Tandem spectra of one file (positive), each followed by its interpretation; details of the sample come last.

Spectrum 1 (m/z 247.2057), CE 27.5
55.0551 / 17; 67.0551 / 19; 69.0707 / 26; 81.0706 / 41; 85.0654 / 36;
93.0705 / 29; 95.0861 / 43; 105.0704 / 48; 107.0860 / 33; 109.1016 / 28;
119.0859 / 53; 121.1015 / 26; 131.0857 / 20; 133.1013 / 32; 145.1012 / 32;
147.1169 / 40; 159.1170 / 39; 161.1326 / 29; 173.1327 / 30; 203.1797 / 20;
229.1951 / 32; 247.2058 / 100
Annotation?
The ion is C17H27O+. (p = 1.00).
Annotated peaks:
  55.0551 = C4H7+
  67.0551 = C5H7+
  69.0707 = C5H9+
  81.0706 = C6H9+
  85.0654 = C5H9O+
  93.0705 = C7H9+
  95.0861 = C7H11+
  105.0704 = C8H9+
  107.0860 = C8H11+
  109.1016 = C8H13+
  119.0859 = C9H11+
  121.1015 = C9H13+
  131.0857 = C10H11+
  133.1013 = C10H13+
  145.1012 = C11H13+
  147.1169 = C11H15+
  159.1170 = C12H15+
  161.1326 = C12H17+
  173.1327 = C13H17+
  203.1797 = C15H23+
  229.1951 = C17H25+
  247.2058 = C17H27O+ precursor

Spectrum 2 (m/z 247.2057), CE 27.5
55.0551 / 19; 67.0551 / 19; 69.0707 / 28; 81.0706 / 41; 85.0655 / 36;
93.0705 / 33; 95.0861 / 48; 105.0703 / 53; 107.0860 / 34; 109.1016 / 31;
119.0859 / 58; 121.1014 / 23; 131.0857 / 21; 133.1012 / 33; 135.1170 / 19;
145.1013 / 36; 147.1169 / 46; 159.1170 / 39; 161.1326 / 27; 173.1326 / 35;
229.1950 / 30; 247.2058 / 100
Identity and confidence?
The ion is C17H27O+. (p = 1.00).
Annotated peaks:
  55.0551 = C4H7+
  67.0551 = C5H7+
  69.0707 = C5H9+
  81.0706 = C6H9+
  85.0655 = C5H9O+
  93.0705 = C7H9+
  95.0861 = C7H11+
  105.0703 = C8H9+
  107.0860 = C8H11+
  109.1016 = C8H13+
  119.0859 = C9H11+
  121.1014 = C9H13+
  131.0857 = C10H11+
  133.1012 = C10H13+
  135.1170 = C10H15+
  145.1013 = C11H13+
  147.1169 = C11H15+
  159.1170 = C12H15+
  161.1326 = C12H17+
  173.1326 = C13H17+
  229.1950 = C17H25+
  247.2058 = C17H27O+ precursor

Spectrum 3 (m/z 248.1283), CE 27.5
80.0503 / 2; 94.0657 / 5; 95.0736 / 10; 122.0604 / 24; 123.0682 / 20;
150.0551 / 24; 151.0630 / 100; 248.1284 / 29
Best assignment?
Ion C14H18NO3+, likely [M+H]+ of C14H17NO3; structure open. (p = 0.86).
Chance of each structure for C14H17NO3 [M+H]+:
  Cc1ncc2c(c1O)C(C1CCCCC1=O)OC2: 0.28
  C#CCOc1c(C)ncc2c1COC(C)(C)OC2: 0.05
  none of these: 0.67
Annotated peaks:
  94.0657 = C6H8N+
  122.0604 = C7H8NO+
  123.0682 = C7H9NO+•
  150.0551 = C8H8NO2+
  151.0630 = C8H9NO2+•
  248.1284 = C14H18NO3+ precursor

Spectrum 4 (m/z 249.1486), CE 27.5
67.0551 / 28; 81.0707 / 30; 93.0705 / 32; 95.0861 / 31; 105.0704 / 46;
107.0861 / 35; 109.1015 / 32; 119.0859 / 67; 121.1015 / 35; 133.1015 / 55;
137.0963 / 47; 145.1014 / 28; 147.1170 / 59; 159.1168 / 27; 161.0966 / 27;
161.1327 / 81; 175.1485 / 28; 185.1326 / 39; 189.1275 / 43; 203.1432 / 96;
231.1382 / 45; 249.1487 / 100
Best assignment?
The ion is C15H21O3+. (p = 1.00).
Annotated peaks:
  67.0551 = C5H7+
  81.0707 = C6H9+
  93.0705 = C7H9+
  95.0861 = C7H11+
  105.0704 = C8H9+
  107.0861 = C8H11+
  109.1015 = C8H13+
  119.0859 = C9H11+
  121.1015 = C9H13+
  133.1015 = C10H13+
  137.0963 = C9H13O+
  145.1014 = C11H13+
  147.1170 = C11H15+
  159.1168 = C12H15+
  161.0966 = C11H13O+
  161.1327 = C12H17+
  175.1485 = C13H19+
  185.1326 = C14H17+
  189.1275 = C13H17O+
  203.1432 = C14H19O+
  231.1382 = C15H19O2+
  249.1487 = C15H21O3+ precursor

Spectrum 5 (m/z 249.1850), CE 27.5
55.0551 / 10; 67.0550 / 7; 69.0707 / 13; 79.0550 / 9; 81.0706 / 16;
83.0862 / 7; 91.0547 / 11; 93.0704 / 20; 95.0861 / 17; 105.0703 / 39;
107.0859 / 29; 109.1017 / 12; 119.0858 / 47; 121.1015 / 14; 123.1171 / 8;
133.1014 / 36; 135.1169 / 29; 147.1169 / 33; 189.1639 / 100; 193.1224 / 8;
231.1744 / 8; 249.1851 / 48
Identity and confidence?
The ion is C16H25O2+. (p = 1.00).
Annotated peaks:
  55.0551 = C4H7+
  67.0550 = C5H7+
  69.0707 = C5H9+
  79.0550 = C6H7+
  81.0706 = C6H9+
  83.0862 = C6H11+
  91.0547 = C7H7+
  93.0704 = C7H9+
  95.0861 = C7H11+
  105.0703 = C8H9+
  107.0859 = C8H11+
  109.1017 = C8H13+
  119.0858 = C9H11+
  121.1015 = C9H13+
  123.1171 = C9H15+
  133.1014 = C10H13+
  135.1169 = C10H15+
  147.1169 = C11H15+
  189.1639 = C14H21+
  193.1224 = C12H17O2+
  231.1744 = C16H23O+
  249.1851 = C16H25O2+ precursor

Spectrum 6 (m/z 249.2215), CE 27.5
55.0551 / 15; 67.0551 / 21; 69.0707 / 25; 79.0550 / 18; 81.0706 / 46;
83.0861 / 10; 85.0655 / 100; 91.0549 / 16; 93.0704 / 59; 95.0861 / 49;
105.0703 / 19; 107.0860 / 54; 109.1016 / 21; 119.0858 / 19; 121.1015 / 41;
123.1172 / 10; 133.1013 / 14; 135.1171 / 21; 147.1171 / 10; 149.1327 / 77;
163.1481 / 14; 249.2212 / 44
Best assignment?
The ion is C17H29O+. (p = 1.00).
Annotated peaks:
  55.0551 = C4H7+
  67.0551 = C5H7+
  69.0707 = C5H9+
  79.0550 = C6H7+
  81.0706 = C6H9+
  83.0861 = C6H11+
  85.0655 = C5H9O+
  91.0549 = C7H7+
  93.0704 = C7H9+
  95.0861 = C7H11+
  105.0703 = C8H9+
  107.0860 = C8H11+
  109.1016 = C8H13+
  119.0858 = C9H11+
  121.1015 = C9H13+
  123.1172 = C9H15+
  133.1013 = C10H13+
  135.1171 = C10H15+
  147.1171 = C11H15+
  149.1327 = C11H17+
  163.1481 = C12H19+
  249.2212 = C17H29O+ precursor

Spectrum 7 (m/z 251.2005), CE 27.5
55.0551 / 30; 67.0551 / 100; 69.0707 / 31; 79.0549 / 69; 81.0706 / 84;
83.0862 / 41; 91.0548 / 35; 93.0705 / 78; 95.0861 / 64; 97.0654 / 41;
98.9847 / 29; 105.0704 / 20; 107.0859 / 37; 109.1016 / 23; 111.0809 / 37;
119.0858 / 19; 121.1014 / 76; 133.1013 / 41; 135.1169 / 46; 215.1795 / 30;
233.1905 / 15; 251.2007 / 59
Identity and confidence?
The ion is C16H27O2+. Likely class: Fatty Acyls. (p = 1.00).
Annotated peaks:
  55.0551 = C4H7+
  67.0551 = C5H7+
  69.0707 = C5H9+
  79.0549 = C6H7+
  81.0706 = C6H9+
  83.0862 = C6H11+
  91.0548 = C7H7+
  93.0705 = C7H9+
  95.0861 = C7H11+
  97.0654 = C6H9O+
  105.0704 = C8H9+
  107.0859 = C8H11+
  109.1016 = C8H13+
  111.0809 = C7H11O+
  119.0858 = C9H11+
  121.1014 = C9H13+
  133.1013 = C10H13+
  135.1169 = C10H15+
  215.1795 = C16H23+
  233.1905 = C16H25O+
  251.2007 = C16H27O2+ precursor

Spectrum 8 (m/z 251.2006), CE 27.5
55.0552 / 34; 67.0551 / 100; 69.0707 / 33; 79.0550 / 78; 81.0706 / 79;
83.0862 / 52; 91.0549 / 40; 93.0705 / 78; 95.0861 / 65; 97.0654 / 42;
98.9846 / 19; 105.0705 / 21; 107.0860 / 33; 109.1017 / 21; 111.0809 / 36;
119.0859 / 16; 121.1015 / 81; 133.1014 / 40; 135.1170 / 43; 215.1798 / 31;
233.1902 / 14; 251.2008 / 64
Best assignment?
The ion is C16H27O2+. (p = 1.00).
Annotated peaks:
  55.0552 = C4H7+
  67.0551 = C5H7+
  69.0707 = C5H9+
  79.0550 = C6H7+
  81.0706 = C6H9+
  83.0862 = C6H11+
  91.0549 = C7H7+
  93.0705 = C7H9+
  95.0861 = C7H11+
  97.0654 = C6H9O+
  105.0705 = C8H9+
  107.0860 = C8H11+
  109.1017 = C8H13+
  111.0809 = C7H11O+
  119.0859 = C9H11+
  121.1015 = C9H13+
  133.1014 = C10H13+
  135.1170 = C10H15+
  215.1798 = C16H23+
  233.1902 = C16H25O+
  251.2008 = C16H27O2+ precursor

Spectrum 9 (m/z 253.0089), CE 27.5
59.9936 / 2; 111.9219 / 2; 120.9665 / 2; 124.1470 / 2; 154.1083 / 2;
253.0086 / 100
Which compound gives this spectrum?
Not annotated.

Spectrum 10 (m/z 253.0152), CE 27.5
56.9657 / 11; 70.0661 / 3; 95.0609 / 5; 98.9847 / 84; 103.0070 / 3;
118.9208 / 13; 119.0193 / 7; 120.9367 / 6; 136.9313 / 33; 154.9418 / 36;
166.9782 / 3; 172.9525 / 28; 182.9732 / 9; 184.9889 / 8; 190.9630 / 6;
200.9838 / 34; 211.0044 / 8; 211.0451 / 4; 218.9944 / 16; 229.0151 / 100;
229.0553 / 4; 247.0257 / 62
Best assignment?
No confident match or formula.

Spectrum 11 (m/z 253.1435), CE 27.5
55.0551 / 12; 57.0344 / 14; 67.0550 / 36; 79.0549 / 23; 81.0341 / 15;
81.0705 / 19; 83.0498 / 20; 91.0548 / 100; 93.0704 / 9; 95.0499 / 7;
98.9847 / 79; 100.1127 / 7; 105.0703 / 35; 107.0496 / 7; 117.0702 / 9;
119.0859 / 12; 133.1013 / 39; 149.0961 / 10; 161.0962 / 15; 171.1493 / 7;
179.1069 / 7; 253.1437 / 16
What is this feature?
The ion is C14H21O4+. (p = 0.99).
Annotated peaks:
  55.0551 = C4H7+
  57.0344 = C3H5O+
  67.0550 = C5H7+
  79.0549 = C6H7+
  81.0341 = C5H5O+
  81.0705 = C6H9+
  83.0498 = C5H7O+
  91.0548 = C7H7+
  93.0704 = C7H9+
  95.0499 = C6H7O+
  105.0703 = C8H9+
  107.0496 = C7H7O+
  117.0702 = C9H9+
  119.0859 = C9H11+
  133.1013 = C10H13+
  149.0961 = C10H13O+
  161.0962 = C11H13O+
  179.1069 = C11H15O2+
  253.1437 = C14H21O4+ precursor

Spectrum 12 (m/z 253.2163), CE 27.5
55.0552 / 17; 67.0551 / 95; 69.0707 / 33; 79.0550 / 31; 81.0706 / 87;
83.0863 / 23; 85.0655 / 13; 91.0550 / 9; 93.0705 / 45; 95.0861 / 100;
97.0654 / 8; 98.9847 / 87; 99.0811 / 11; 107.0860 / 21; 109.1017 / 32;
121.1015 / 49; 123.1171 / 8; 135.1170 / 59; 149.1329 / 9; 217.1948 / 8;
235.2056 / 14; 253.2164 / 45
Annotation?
The ion is C16H29O2+. (p = 1.00).
Annotated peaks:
  55.0552 = C4H7+
  67.0551 = C5H7+
  69.0707 = C5H9+
  79.0550 = C6H7+
  81.0706 = C6H9+
  83.0863 = C6H11+
  85.0655 = C5H9O+
  91.0550 = C7H7+
  93.0705 = C7H9+
  95.0861 = C7H11+
  97.0654 = C6H9O+
  99.0811 = C6H11O+
  107.0860 = C8H11+
  109.1017 = C8H13+
  121.1015 = C9H13+
  123.1171 = C9H15+
  135.1170 = C10H15+
  149.1329 = C11H17+
  217.1948 = C16H25+
  235.2056 = C16H27O+
  253.2164 = C16H29O2+ precursor

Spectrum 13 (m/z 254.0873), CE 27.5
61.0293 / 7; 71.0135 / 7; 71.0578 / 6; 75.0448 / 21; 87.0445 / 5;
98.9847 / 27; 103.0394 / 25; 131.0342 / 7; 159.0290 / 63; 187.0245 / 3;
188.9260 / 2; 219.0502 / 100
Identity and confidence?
Ion C8H16NO8+, likely [M+NH4]+ of C8H12O8; structure open. (p = 0.98).
Chance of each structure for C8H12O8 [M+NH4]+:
  COC(=O)C(O)C(O)(C(=O)OC)C(=O)OC (in silico): 0.13
  COC(=O)C(O)C(O)(CC(=O)O)C(=O)OC: 0.09
  none of these: 0.78
Annotated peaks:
  61.0293 = C2H5O2+
  71.0135 = C3H3O2+
  75.0448 = C3H7O2+
  87.0445 = C4H7O2+
  103.0394 = C4H7O3+
  131.0342 = C5H7O4+
  159.0290 = C6H7O5+
  219.0502 = C8H11O7+

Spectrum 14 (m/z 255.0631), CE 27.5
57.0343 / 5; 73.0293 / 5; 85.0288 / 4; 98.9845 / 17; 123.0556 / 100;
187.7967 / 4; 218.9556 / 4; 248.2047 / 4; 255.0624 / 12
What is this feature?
No confident match or formula.

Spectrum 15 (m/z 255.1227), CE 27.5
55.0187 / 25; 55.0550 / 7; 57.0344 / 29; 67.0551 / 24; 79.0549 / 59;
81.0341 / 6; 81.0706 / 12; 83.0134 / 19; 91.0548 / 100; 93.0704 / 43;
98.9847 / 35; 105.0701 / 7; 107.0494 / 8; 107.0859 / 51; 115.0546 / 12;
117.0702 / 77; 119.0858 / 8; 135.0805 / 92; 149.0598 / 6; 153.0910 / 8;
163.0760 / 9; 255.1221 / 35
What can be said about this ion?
The ion is C13H19O5+. (p = 0.99).
Annotated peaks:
  55.0187 = C3H3O+
  55.0550 = C4H7+
  57.0344 = C3H5O+
  67.0551 = C5H7+
  79.0549 = C6H7+
  81.0341 = C5H5O+
  81.0706 = C6H9+
  83.0134 = C4H3O2+
  91.0548 = C7H7+
  93.0704 = C7H9+
  105.0701 = C8H9+
  107.0494 = C7H7O+
  107.0859 = C8H11+
  115.0546 = C9H7+
  117.0702 = C9H9+
  119.0858 = C9H11+
  135.0805 = C9H11O+
  149.0598 = C9H9O2+
  153.0910 = C9H13O2+
  163.0760 = C10H11O2+
  255.1221 = C13H19O5+ precursor

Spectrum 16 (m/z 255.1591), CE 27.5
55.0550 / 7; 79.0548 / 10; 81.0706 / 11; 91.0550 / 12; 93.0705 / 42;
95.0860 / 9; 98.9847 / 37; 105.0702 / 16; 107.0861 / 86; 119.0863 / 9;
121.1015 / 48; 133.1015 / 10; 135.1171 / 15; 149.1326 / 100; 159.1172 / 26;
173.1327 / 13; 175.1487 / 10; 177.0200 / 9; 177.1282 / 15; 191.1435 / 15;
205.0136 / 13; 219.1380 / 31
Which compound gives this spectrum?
Ion C14H23O4+, likely [M+H]+ of C14H22O4; structure open. (p = 0.91).
Annotated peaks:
  55.0550 = C4H7+
  79.0548 = C6H7+
  81.0706 = C6H9+
  91.0550 = C7H7+
  93.0705 = C7H9+
  95.0860 = C7H11+
  105.0702 = C8H9+
  107.0861 = C8H11+
  119.0863 = C9H11+
  121.1015 = C9H13+
  133.1015 = C10H13+
  135.1171 = C10H15+
  149.1326 = C11H17+
  159.1172 = C12H15+
  173.1327 = C13H17+
  175.1487 = C13H19+
  177.1282 = C12H17O+
  191.1435 = C13H19O+
  219.1380 = C14H19O2+

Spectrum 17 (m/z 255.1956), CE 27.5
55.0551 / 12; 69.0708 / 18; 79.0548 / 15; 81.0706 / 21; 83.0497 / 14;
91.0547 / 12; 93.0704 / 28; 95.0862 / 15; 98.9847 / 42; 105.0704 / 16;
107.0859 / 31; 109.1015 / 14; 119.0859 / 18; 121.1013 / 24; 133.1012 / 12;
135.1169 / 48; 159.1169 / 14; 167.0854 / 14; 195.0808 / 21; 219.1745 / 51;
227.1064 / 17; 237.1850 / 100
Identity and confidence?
The ion is C15H27O3+. (p = 0.99).
Annotated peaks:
  55.0551 = C4H7+
  69.0708 = C5H9+
  79.0548 = C6H7+
  81.0706 = C6H9+
  83.0497 = C5H7O+
  91.0547 = C7H7+
  93.0704 = C7H9+
  95.0862 = C7H11+
  105.0704 = C8H9+
  107.0859 = C8H11+
  109.1015 = C8H13+
  119.0859 = C9H11+
  121.1013 = C9H13+
  133.1012 = C10H13+
  135.1169 = C10H15+
  159.1169 = C12H15+
  219.1745 = C15H23O+
  237.1850 = C15H25O2+

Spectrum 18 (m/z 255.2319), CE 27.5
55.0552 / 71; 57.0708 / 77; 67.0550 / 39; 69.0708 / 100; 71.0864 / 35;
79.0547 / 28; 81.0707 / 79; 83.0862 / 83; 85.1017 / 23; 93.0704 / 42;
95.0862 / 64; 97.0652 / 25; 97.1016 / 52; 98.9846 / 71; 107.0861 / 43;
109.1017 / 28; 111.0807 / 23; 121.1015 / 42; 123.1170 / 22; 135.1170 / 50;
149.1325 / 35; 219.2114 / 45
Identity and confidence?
The ion is C16H31O2+. Likely class: Fatty Acyls. (p = 1.00).
Annotated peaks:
  55.0552 = C4H7+
  57.0708 = C4H9+
  67.0550 = C5H7+
  69.0708 = C5H9+
  71.0864 = C5H11+
  79.0547 = C6H7+
  81.0707 = C6H9+
  83.0862 = C6H11+
  85.1017 = C6H13+
  93.0704 = C7H9+
  95.0862 = C7H11+
  97.0652 = C6H9O+
  97.1016 = C7H13+
  107.0861 = C8H11+
  109.1017 = C8H13+
  111.0807 = C7H11O+
  121.1015 = C9H13+
  123.1170 = C9H15+
  135.1170 = C10H15+
  219.2114 = C16H27+

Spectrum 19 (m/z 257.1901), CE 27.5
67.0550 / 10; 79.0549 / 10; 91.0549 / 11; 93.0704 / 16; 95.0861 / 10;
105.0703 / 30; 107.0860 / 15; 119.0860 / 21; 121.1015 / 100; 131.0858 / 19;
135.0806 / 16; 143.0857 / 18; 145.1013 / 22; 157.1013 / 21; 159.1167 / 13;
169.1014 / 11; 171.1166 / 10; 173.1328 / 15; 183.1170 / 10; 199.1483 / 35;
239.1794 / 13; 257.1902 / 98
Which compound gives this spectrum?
The ion is C18H25O+. Likely class: Prenol lipids. (p = 1.00).
Annotated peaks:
  67.0550 = C5H7+
  79.0549 = C6H7+
  91.0549 = C7H7+
  93.0704 = C7H9+
  95.0861 = C7H11+
  105.0703 = C8H9+
  107.0860 = C8H11+
  119.0860 = C9H11+
  121.1015 = C9H13+
  131.0858 = C10H11+
  135.0806 = C9H11O+
  143.0857 = C11H11+
  145.1013 = C11H13+
  157.1013 = C12H13+
  159.1167 = C12H15+
  169.1014 = C13H13+
  171.1166 = C13H15+
  173.1328 = C13H17+
  183.1170 = C14H15+
  199.1483 = C15H19+
  239.1794 = C18H23+
  257.1902 = C18H25O+ precursor

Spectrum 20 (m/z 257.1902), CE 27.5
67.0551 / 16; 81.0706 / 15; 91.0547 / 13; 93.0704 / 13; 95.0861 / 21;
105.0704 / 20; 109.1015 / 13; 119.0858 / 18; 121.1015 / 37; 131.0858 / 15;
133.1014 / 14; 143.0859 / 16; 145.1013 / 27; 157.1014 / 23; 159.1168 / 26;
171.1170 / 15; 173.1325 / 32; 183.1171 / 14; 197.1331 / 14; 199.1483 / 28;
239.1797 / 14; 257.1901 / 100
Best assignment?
The ion is C18H25O+. Likely class: Prenol lipids. (p = 1.00).
Annotated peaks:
  67.0551 = C5H7+
  81.0706 = C6H9+
  91.0547 = C7H7+
  93.0704 = C7H9+
  95.0861 = C7H11+
  105.0704 = C8H9+
  109.1015 = C8H13+
  119.0858 = C9H11+
  121.1015 = C9H13+
  131.0858 = C10H11+
  133.1014 = C10H13+
  143.0859 = C11H11+
  145.1013 = C11H13+
  157.1014 = C12H13+
  159.1168 = C12H15+
  171.1170 = C13H15+
  173.1325 = C13H17+
  183.1171 = C14H15+
  197.1331 = C15H17+
  199.1483 = C15H19+
  239.1797 = C18H23+
  257.1901 = C18H25O+ precursor

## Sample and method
Study organism: Adiantum capillus-veneris
Instrument: Q Exactive
Data set: Reference metabolome of Adiantum capillus-veneris, several tissues, redundant spectra removed
